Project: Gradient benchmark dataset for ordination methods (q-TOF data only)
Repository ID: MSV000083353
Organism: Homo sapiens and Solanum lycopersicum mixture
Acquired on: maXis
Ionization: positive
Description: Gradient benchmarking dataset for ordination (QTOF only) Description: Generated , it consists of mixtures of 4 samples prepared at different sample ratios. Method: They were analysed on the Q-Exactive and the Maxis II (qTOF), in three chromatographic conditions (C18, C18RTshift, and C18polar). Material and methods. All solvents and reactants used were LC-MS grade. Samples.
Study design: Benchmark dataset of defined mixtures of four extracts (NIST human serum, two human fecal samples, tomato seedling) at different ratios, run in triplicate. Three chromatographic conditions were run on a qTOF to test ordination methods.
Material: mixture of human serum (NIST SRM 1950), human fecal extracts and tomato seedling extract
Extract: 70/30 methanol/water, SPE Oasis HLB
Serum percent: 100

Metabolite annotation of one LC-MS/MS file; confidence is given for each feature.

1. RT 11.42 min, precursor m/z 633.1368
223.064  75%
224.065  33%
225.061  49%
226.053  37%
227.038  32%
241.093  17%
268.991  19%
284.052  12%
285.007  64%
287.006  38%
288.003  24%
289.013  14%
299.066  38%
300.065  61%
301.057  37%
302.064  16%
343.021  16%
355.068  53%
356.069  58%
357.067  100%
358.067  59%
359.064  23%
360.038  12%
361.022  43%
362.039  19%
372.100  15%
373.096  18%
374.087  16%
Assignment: Composition C27H30NaO16+; not identified further. This ion alone may not settle the call. Confidence 0.96.

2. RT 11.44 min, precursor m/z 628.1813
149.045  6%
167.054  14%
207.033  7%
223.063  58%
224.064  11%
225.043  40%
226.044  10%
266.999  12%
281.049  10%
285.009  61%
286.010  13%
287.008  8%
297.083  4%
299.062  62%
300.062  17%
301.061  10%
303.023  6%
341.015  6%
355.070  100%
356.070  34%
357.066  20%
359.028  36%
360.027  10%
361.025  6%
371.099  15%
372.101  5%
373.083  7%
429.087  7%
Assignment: Composition C27H34NO16+; not identified further. Confidence 1.00.
